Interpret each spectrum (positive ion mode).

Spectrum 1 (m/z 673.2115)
- 107.0494 Th / 26
- 137.0961 Th / 111 C9H13O+
- 147.0802 Th / 47 C10H11O+
- 161.0960 Th / 269 C11H13O+
- 165.0909 Th / 444 C10H13O2+
- 173.0443 Th / 21
- 179.1065 Th / 30
- 189.0909 Th / 64 C12H13O2+
- 197.1171 Th / 28
- 207.1015 Th / 231 C12H15O3+
- 225.1119 Th / 39
- 287.0547 Th / 999 C15H11O6+
- 369.1541 Th / 63 C18H25O8+
- 387.1649 Th / 28
Assignment: Likely formula C33H36O15 ([M+H]+, ion C33H37O15+). (p = 0.97). Eluted at 5.4 min.

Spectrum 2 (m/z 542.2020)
- 70.0657 Th / 88 C4H8N+
- 128.0703 Th / 28
- 130.0862 Th / 28
- 256.1181 Th / 22
- 269.0807 Th / 999 C16H13O4+
- 274.1280 Th / 113 C12H20NO6+
- 542.2014 Th / 350 precursor
Assignment: Ion formula C28H32NO10+; adduct and structure open. Class: Isoflavonoids. (p = 0.99). Eluted at 4.8 min.

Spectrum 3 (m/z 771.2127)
- 145.0284 Th / 95 C9H5O2+
- 177.0545 Th / 999 C10H9O3+
- 313.0704 Th / 48 C17H13O6+
- 325.0704 Th / 42 C18H13O6+
- 337.0706 Th / 107 C19H13O6+
- 339.1071 Th / 49 C16H19O8+
- 355.0810 Th / 50 C19H15O7+
- 379.0807 Th / 60 C21H15O7+
- 409.0923 Th / 36
- 415.1020 Th / 40
- 421.0914 Th / 69 C23H17O8+
- 433.1127 Th / 41 C21H21O10+
- 439.1024 Th / 52 C23H19O9+
- 457.1128 Th / 181 C23H21O10+
- 495.1057 Th / 39
- 513.1176 Th / 93 C29H21O9+
- 531.1288 Th / 51 C29H23O10+
- 651.1702 Th / 63 C33H31O14+ (C4H8O4 lost)
Assignment: Ion formula C37H39O18+; adduct and structure open. Class: Flavonoids. (p = 1.00). Eluted at 4.8 min.

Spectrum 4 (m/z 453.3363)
- 95.0859 Th / 244 C7H11+
- 107.0858 Th / 110 C8H11+
- 109.1015 Th / 152 C8H13+
- 121.1013 Th / 188 C9H13+
- 133.1012 Th / 128 C10H13+
- 135.1168 Th / 297 C10H15+
- 147.1168 Th / 110 C11H15+
- 149.1325 Th / 115 C11H17+
- 189.1636 Th / 178 C14H21+
- 191.1793 Th / 999 C14H23+
- 201.1636 Th / 245 C15H21+
- 203.1792 Th / 274 C15H23+
- 217.1588 Th / 127 C15H21O+
- 217.1945 Th / 111 C16H25+
- 219.1741 Th / 257 C15H23O+
- 409.3460 Th / 541
- 435.3256 Th / 128
- 453.3361 Th / 571 precursor
Assignment: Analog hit: Oleanolic acid | CC1(C)CCC2(C(=O)O)CCC3(C)C(=CCC4C5(C)CCC(O)C(C)(C)C5CCC43C)C2C1 | [M+H-H2O]+ | delta +13.9793 | +O -H2. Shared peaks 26, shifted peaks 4. Ion formula C30H45O3+. The formula is firmer than the structure. Eluted at 5.5 min.

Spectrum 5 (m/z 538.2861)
- 73.0289 Th / 149 C3H5O2+
- 75.0449 Th / 49 C3H7O2+
- 85.0289 Th / 191 C4H5O2+
- 97.0289 Th / 136 C5H5O2+
- 115.0389 Th / 135 C5H7O3+
- 127.0390 Th / 141 C6H7O3+
- 133.0498 Th / 165 C5H9O4+
- 135.1167 Th / 305 C10H15+
- 139.0758 Th / 77 C8H11O2+
- 145.0495 Th / 121 C6H9O4+
- 149.1324 Th / 147 C11H17+
- 155.1064 Th / 105 C9H15O2+
- 177.1277 Th / 237 C12H17O+
- 209.1535 Th / 999 C13H21O2+
- 227.1640 Th / 83 C13H23O3+
- 241.0688 Th / 57
- 301.0604 Th / 64
- 497.1052 Th / 93
Assignment: Likely formula C24H40O12 ([M+NH4]+, ion C24H44NO12+). (p = 0.95). Eluted at 5.4 min.

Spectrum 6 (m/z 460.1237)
- 106.0291 Th / 49 C6H4NO+
- 109.0287 Th / 21
- 124.0394 Th / 142 C6H6NO2+
- 193.0495 Th / 999 C10H9O4+
- 250.0712 Th / 35
- 268.0814 Th / 450 C12H14NO6+ (C10H8O4 lost)
- 460.1237 Th / 745 precursor
Assignment: Tentative composition C22H22NO10+. (p = 0.84). Eluted at 4.5 min.

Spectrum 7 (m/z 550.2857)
- 85.0289 Th / 459 C4H5O2+
- 97.0288 Th / 71 C5H5O2+
- 99.0445 Th / 32
- 103.0393 Th / 525 C4H7O3+
- 109.0287 Th / 52 C6H5O2+
- 127.0390 Th / 779 C6H7O3+
- 145.0495 Th / 959 C6H9O4+
- 163.0600 Th / 999 C6H11O5+
- 187.0601 Th / 99 C8H11O5+
- 191.1430 Th / 29
- 205.0705 Th / 91 C8H13O6+
- 209.1539 Th / 32
- 227.1640 Th / 84 C13H23O3+
- 271.0809 Th / 140 C12H15O7+
- 289.0915 Th / 120 C12H17O8+
- 307.1021 Th / 336 C12H19O9+
Assignment: Likely formula C25H40O12 ([M+NH4]+, ion C25H44NO12+). (p = 1.00). Eluted at 4.9 min.

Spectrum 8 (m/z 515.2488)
- 85.0289 Th / 56 C4H5O2+
- 103.0392 Th / 74 C4H7O3+
- 107.0860 Th / 62 C8H11+
- 127.0389 Th / 110 C6H7O3+
- 133.1012 Th / 524 C10H13+
- 135.0806 Th / 27
- 137.0960 Th / 231 C9H13O+
- 145.0495 Th / 114 C6H9O4+
- 149.1324 Th / 61 C11H17+
- 163.0599 Th / 83 C6H11O5+
- 163.1479 Th / 21
- 173.1326 Th / 41 C13H17+
- 191.1429 Th / 999 C13H19O+
- 209.1537 Th / 42 C13H21O2+
- 353.1007 Th / 21
Assignment: Ion formula C25H39O11+; adduct and structure open. Class: Saccharolipids. (p = 1.00). Eluted at 5.2 min.

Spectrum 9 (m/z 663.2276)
- 283.0598 Th / 206 C16H11O5+
- 339.1225 Th / 46 C20H19O5+
- 445.1126 Th / 999 C22H21O10+
- 501.1752 Th / 466 C26H29O10+ (C6H10O5 lost)
Assignment: Likely formula C32H38O15 ([M+H]+, ion C32H39O15+). Class: Isoflavonoids. (p = 0.99). Eluted at 5.0 min.

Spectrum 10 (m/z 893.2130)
- 271.0600 Th / 23
- 285.0753 Th / 213 C16H13O5+
- 299.0548 Th / 48 C16H11O6+
- 300.0623 Th / 22
- 569.1074 Th / 999 C31H21O11+
- 731.1597 Th / 201 C37H31O16+ (C6H10O5 lost)
Assignment: Likely formula C43H40O21 ([M+H]+, ion C43H41O21+). Class: Flavonoids. (p = 0.90). Eluted at 4.7 min.
Chance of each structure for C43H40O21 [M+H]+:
- COc1cc(-c2cc(=O)c3c(O)cc(OC4OC(CO)C(O)C(O)C4O)cc3o2)ccc1Oc1cc(-c2cc(=O)c3c(O)cc(OC4OC(CO)C(O)C(O)C4O)cc3o2)ccc1O (in silico) 0.12
- other 0.88

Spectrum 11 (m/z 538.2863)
- 69.0342 Th / 33
- 73.0291 Th / 136 C3H5O2+
- 85.0289 Th / 141 C4H5O2+
- 97.0288 Th / 126 C5H5O2+
- 115.0391 Th / 110 C5H7O3+
- 127.0390 Th / 105 C6H7O3+
- 133.0496 Th / 142 C5H9O4+
- 135.1169 Th / 347 C10H15+
- 139.0753 Th / 66 C8H11O2+
- 145.0495 Th / 136 C6H9O4+
- 149.1325 Th / 178 C11H17+
- 163.0601 Th / 51 C6H11O5+
- 177.1273 Th / 292 C12H17O+
- 195.1380 Th / 36
- 209.1535 Th / 999 C13H21O2+
- 223.0600 Th / 36
- 227.1640 Th / 132 C13H23O3+
- 259.0814 Th / 38
Assignment: Likely formula C24H40O12 ([M+NH4]+, ion C24H44NO12+). (p = 0.99). Eluted at 5.3 min.

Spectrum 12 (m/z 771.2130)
- 145.0282 Th / 73 C9H5O2+
- 177.0545 Th / 999 C10H9O3+
- 219.0658 Th / 50 C12H11O4+
- 271.0599 Th / 979 C15H11O5+
- 285.0755 Th / 171 C16H13O5+
- 301.0702 Th / 61 C16H13O6+
- 313.0708 Th / 94 C17H13O6+
- 337.0708 Th / 120 C19H13O6+
- 339.1073 Th / 115 C16H19O8+
- 379.0820 Th / 78 C21H15O7+
- 421.0918 Th / 52 C23H17O8+
- 433.1127 Th / 316 C21H21O10+
- 457.1128 Th / 68 C23H21O10+
- 501.1185 Th / 71 C28H21O9+
- 513.1161 Th / 68
- 531.1259 Th / 67
- 555.1284 Th / 79
- 651.1735 Th / 47
Assignment: Ion formula C37H39O18+; adduct and structure open. Class: Flavonoids. (p = 1.00). Eluted at 4.5 min.

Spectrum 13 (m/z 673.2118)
- 107.0494 Th / 26
- 137.0960 Th / 103 C9H13O+
- 143.0855 Th / 23
- 147.0802 Th / 48 C10H11O+
- 161.0960 Th / 279 C11H13O+
- 165.0910 Th / 443 C10H13O2+
- 173.0444 Th / 28
- 179.1066 Th / 33
- 189.0907 Th / 57 C12H13O2+
- 197.1169 Th / 22
- 207.1013 Th / 243 C12H15O3+
- 225.1118 Th / 40
- 287.0547 Th / 999 C15H11O6+
- 369.1545 Th / 71 C18H25O8+
- 387.1638 Th / 29
Assignment: Likely formula C33H36O15 ([M+H]+, ion C33H37O15+). (p = 0.97). Eluted at 5.0 min.

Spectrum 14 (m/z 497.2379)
- 85.0290 Th / 63 C4H5O2+
- 103.0391 Th / 75 C4H7O3+
- 107.0493 Th / 29
- 107.0859 Th / 90 C8H11+
- 109.0284 Th / 24
- 127.0389 Th / 128 C6H7O3+
- 133.1012 Th / 406 C10H13+
- 137.0961 Th / 171 C9H13O+
- 145.0491 Th / 105 C6H9O4+
- 149.1326 Th / 51 C11H17+
- 163.0599 Th / 59 C6H11O5+
- 173.1329 Th / 38
- 187.0599 Th / 21
- 188.0712 Th / 22
- 191.1429 Th / 999 C13H19O+
- 193.0509 Th / 22
- 310.1072 Th / 36
- 319.1158 Th / 29
Assignment: Ion formula C25H37O10+; adduct and structure open. Class: Fatty Acyls. (p = 1.00). Eluted at 5.2 min.

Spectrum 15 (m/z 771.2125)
- 177.0545 Th / 999 C10H9O3+
- 219.0645 Th / 43 C12H11O4+
- 271.0600 Th / 258 C15H11O5+
- 285.0755 Th / 224 C16H13O5+
- 301.0707 Th / 366 C16H13O6+
- 313.0704 Th / 66 C17H13O6+
- 337.0707 Th / 107 C19H13O6+
- 339.1076 Th / 102 C16H19O8+
- 379.0830 Th / 77
- 433.1136 Th / 108 C21H21O10+
- 439.1021 Th / 44 C23H19O9+
- 457.1136 Th / 70 C23H21O10+
- 513.1201 Th / 50
- 531.1288 Th / 72 C29H23O10+
- 555.1278 Th / 55
- 597.1407 Th / 50
- 633.1570 Th / 48
- 651.1728 Th / 48 C33H31O14+ (C4H8O4 lost)
Assignment: Ion formula C37H39O18+; adduct and structure open. Class: Flavonoids. (p = 1.00). Eluted at 4.5 min.

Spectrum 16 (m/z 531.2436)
- 85.0289 Th / 242 C4H5O2+
- 95.0860 Th / 70 C7H11+
- 97.0287 Th / 58 C5H5O2+
- 103.0393 Th / 361 C4H7O3+
- 113.0601 Th / 65 C6H9O2+
- 123.0807 Th / 85 C8H11O+
- 127.0391 Th / 478 C6H7O3+
- 145.0495 Th / 525 C6H9O4+
- 147.1164 Th / 45 C11H15+
- 149.0963 Th / 228 C10H13O+
- 161.1327 Th / 55 C12H17+
- 163.0601 Th / 387 C6H11O5+
- 189.1271 Th / 222 C13H17O+
- 207.1378 Th / 999 C13H19O2+
- 271.0814 Th / 51 C12H15O7+
- 289.0916 Th / 62 C12H17O8+
- 307.1024 Th / 87 C12H19O9+
- 485.0749 Th / 197
Assignment: Likely formula C25H38O12 ([M+H]+, ion C25H39O12+). (p = 0.79). Eluted at 4.5 min.

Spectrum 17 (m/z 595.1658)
- 71.0498 Th / 34
- 85.0289 Th / 61 C4H5O2+
- 129.0546 Th / 20
- 271.0599 Th / 230 C15H11O5+
- 287.0548 Th / 999 C15H11O6+
- 449.1075 Th / 178 C21H21O11+ (C6H10O4 lost)
Assignment: Ion formula C27H31O15+; adduct and structure open. Class: Flavonoids. (p = 1.00). Eluted at 4.5 min.

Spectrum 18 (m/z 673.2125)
- 107.0496 Th / 43 C7H7O+
- 133.1012 Th / 24
- 137.0960 Th / 180 C9H13O+
- 147.0802 Th / 76 C10H11O+
- 161.0961 Th / 488 C11H13O+
- 163.1112 Th / 22
- 165.0909 Th / 770 C10H13O2+
- 179.1063 Th / 54 C11H15O2+
- 189.0910 Th / 114 C12H13O2+
- 197.1174 Th / 48 C11H17O3+
- 207.1015 Th / 489 C12H15O3+
- 225.1114 Th / 94 C12H17O4+
- 285.0742 Th / 23
- 287.0549 Th / 999 C15H11O6+
- 369.1561 Th / 67
- 387.1655 Th / 40
Assignment: Likely formula C33H36O15 ([M+H]+, ion C33H37O15+). (p = 0.97). Eluted at 5.6 min.

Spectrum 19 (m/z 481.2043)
- 233.1511 Th / 70 C13H22NaO2+
- 233.2009 Th / 95
- 271.0424 Th / 23 C9H12NaO8+
- 275.1609 Th / 15
- 377.1939 Th / 18
- 395.2038 Th / 130 C19H32NaO7+ (C3H2O3 lost)
- 419.2034 Th / 36 C21H32NaO7+ (CH2O3 lost)
- 437.2143 Th / 468 C21H34NaO8+ (CO2 lost)
- 481.2041 Th / 999 precursor
Assignment: Likely formula C22H34O10 ([M+Na]+, ion C22H34NaO10+). (p = 0.96). Eluted at 5.1 min.
Chance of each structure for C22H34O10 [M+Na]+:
- CC1=CC(=O)CC(C)(C)C1CCC(C)OC1OC(COC(=O)CC(=O)O)C(O)C(O)C1O 0.35
- other 0.65

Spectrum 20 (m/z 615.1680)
- 54.9076 Th / 17
- 129.9488 Th / 20
- 269.0808 Th / 32 C16H13O4+
- 271.0604 Th / 36 C15H11O5+
- 285.0771 Th / 26
- 307.0592 Th / 113 C18H11O5+
- 331.0992 Th / 107 C12H20NaO9+
- 363.0994 Th / 21
- 402.9303 Th / 22
- 430.7631 Th / 21
- 615.1683 Th / 999 precursor
Assignment: Ion formula C28H32NaO14+; adduct and structure open. (p = 0.97). Eluted at 5.4 min.
Chance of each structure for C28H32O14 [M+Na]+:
- Biochanin A 7-O-rutinoside, COc1ccc(-c2coc3cc(OC4OC(COC5OC(C)C(O)C(O)C5O)C(O)C(O)C4O)cc(O)c3c2=O)cc1 0.20
- Acacetin-7-O-rutinoside, COc1ccc(-c2cc(=O)c3c(O)cc(OC4OC(COC5OC(C)C(O)C(O)C5O)C(O)C(O)C4O)cc3o2)cc1 0.13
- COc1ccc(-c2coc3c(O)c(OC4OC(CO)C(O)C(O)C4OC4OC(C)C(O)C(O)C4O)ccc3c2=O)cc1 0.07
- COc1ccc(-c2coc3cc(OC4OC(COC5OC(C)C(O)C(O)C5O)C(O)C(O)C4O)ccc3c2=O)cc1O 0.06
- other 0.54

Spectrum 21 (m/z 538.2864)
- 69.0342 Th / 35
- 73.0290 Th / 161 C3H5O2+
- 85.0289 Th / 155 C4H5O2+
- 97.0288 Th / 129 C5H5O2+
- 115.0392 Th / 103 C5H7O3+
- 127.0391 Th / 88 C6H7O3+
- 133.0496 Th / 127 C5H9O4+
- 135.1168 Th / 360 C10H15+
- 139.0754 Th / 57 C8H11O2+
- 145.0496 Th / 138 C6H9O4+
- 149.1325 Th / 178 C11H17+
- 163.0600 Th / 40 C6H11O5+
- 177.1273 Th / 287 C12H17O+
- 195.1380 Th / 39
- 209.1535 Th / 999 C13H21O2+
- 227.1640 Th / 140 C13H23O3+
- 241.0704 Th / 36
- 259.0811 Th / 32
Assignment: Likely formula C24H40O12 ([M+NH4]+, ion C24H44NO12+). (p = 0.99). Eluted at 5.3 min.

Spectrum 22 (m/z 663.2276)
- 283.0598 Th / 213 C16H11O5+
- 339.1223 Th / 49 C20H19O5+
- 445.1125 Th / 999 C22H21O10+
- 501.1753 Th / 419 C26H29O10+ (C6H10O5 lost)
Assignment: Likely formula C32H38O15 ([M+H]+, ion C32H39O15+). Class: Isoflavonoids. (p = 0.99). Eluted at 5.0 min.

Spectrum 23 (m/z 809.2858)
- 283.0598 Th / 158 C16H11O5+
- 339.1224 Th / 52 C20H19O5+
- 445.1126 Th / 999 C22H21O10+
- 501.1753 Th / 657 C26H29O10+
Assignment: Likely formula C38H48O19 ([M+H]+, ion C38H49O19+). (p = 0.94). Eluted at 4.9 min.

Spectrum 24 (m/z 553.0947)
- 128.9269 Th / 20
- 305.0417 Th / 999 C16H10NaO5+
- 467.0945 Th / 181 C22H20NaO10+ (C3H2O3 lost)
- 509.1055 Th / 993 C24H22NaO11+ (CO2 lost)
- 553.0949 Th / 688 precursor
Assignment: Ion formula C25H22NaO13+; adduct and structure open. (p = 0.97). Eluted at 5.5 min.

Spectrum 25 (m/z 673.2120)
- 99.0443 Th / 22
- 107.0493 Th / 61 C7H7O+
- 109.1014 Th / 22
- 133.1011 Th / 20
- 137.0960 Th / 187 C9H13O+
- 145.1007 Th / 20
- 147.0804 Th / 75 C10H11O+
- 161.0960 Th / 515 C11H13O+
- 165.0910 Th / 817 C10H13O2+
- 179.1066 Th / 49 C11H15O2+
- 189.0910 Th / 122 C12H13O2+
- 197.1174 Th / 43 C11H17O3+
- 207.1015 Th / 508 C12H15O3+
- 225.1122 Th / 99 C12H17O4+
- 287.0548 Th / 999 C15H11O6+
- 369.1544 Th / 71 C18H25O8+
- 387.1649 Th / 38
Assignment: Likely formula C33H36O15 ([M+H]+, ion C33H37O15+). (p = 0.97). Eluted at 5.1 min.

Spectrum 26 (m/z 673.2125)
- 99.0445 Th / 33
- 107.0493 Th / 76 C7H7O+
- 109.1014 Th / 30
- 137.0961 Th / 256 C9H13O+
- 147.0805 Th / 98 C10H11O+
- 161.0960 Th / 609 C11H13O+
- 165.0910 Th / 999 C10H13O2+
- 173.0443 Th / 34
- 179.1064 Th / 76 C11H15O2+
- 189.0910 Th / 164 C12H13O2+
- 197.1173 Th / 51 C11H17O3+
- 207.1015 Th / 575 C12H15O3+
- 225.1117 Th / 134 C12H17O4+
- 269.0799 Th / 35
- 287.0549 Th / 954 C15H11O6+
- 296.0404 Th / 131
- 369.1533 Th / 108 C18H25O8+
- 387.1643 Th / 72 C18H27O9+
Assignment: Likely formula C33H36O15 ([M+H]+, ion C33H37O15+). (p = 0.97). Eluted at 5.2 min.

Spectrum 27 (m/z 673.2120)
- 107.0493 Th / 27
- 137.0960 Th / 106 C9H13O+
- 147.0802 Th / 39
- 161.0960 Th / 281 C11H13O+
- 165.0909 Th / 412 C10H13O2+
- 173.0446 Th / 21
- 179.1064 Th / 29
- 189.0909 Th / 61 C12H13O2+
- 197.1170 Th / 24
- 207.1014 Th / 219 C12H15O3+
- 225.1120 Th / 40 C12H17O4+
- 287.0547 Th / 999 C15H11O6+
- 369.1541 Th / 54 C18H25O8+
- 387.1636 Th / 23
Assignment: Likely formula C33H36O15 ([M+H]+, ion C33H37O15+). (p = 0.97). Eluted at 5.0 min.

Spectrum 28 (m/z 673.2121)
- 107.0494 Th / 44 C7H7O+
- 137.0958 Th / 118 C9H13O+
- 147.0805 Th / 39
- 161.0959 Th / 312 C11H13O+
- 165.0910 Th / 498 C10H13O2+
- 173.0435 Th / 31
- 179.1064 Th / 37
- 189.0911 Th / 76 C12H13O2+
- 197.1169 Th / 21
- 207.1013 Th / 268 C12H15O3+
- 225.1121 Th / 47 C12H17O4+
- 285.0750 Th / 210 C16H13O5+
- 286.0788 Th / 196
- 287.0547 Th / 999 C15H11O6+
- 287.0821 Th / 96
- 369.1550 Th / 62 C18H25O8+
- 387.1648 Th / 36
Assignment: Likely formula C33H36O15 ([M+H]+, ion C33H37O15+). (p = 0.96). Eluted at 5.4 min.

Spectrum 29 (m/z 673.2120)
- 107.0495 Th / 54 C7H7O+
- 133.1012 Th / 23
- 137.0961 Th / 190 C9H13O+
- 143.0856 Th / 23
- 147.0803 Th / 79 C10H11O+
- 161.0960 Th / 559 C11H13O+
- 165.0910 Th / 825 C10H13O2+
- 173.0444 Th / 22
- 179.1063 Th / 49 C11H15O2+
- 189.0911 Th / 131 C12H13O2+
- 197.1172 Th / 28
- 207.1016 Th / 510 C12H15O3+
- 225.1122 Th / 106 C12H17O4+
- 287.0549 Th / 999 C15H11O6+
- 369.1541 Th / 85 C18H25O8+
- 387.1642 Th / 52 C18H27O9+
Assignment: Likely formula C33H36O15 ([M+H]+, ion C33H37O15+). (p = 0.97). Eluted at 5.5 min.

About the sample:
Species: Baptisia tinctoria
Mass spectrometer: Orbitrap Fusion
Sample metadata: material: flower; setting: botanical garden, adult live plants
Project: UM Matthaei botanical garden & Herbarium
Tags: Plant peptides
MassIVE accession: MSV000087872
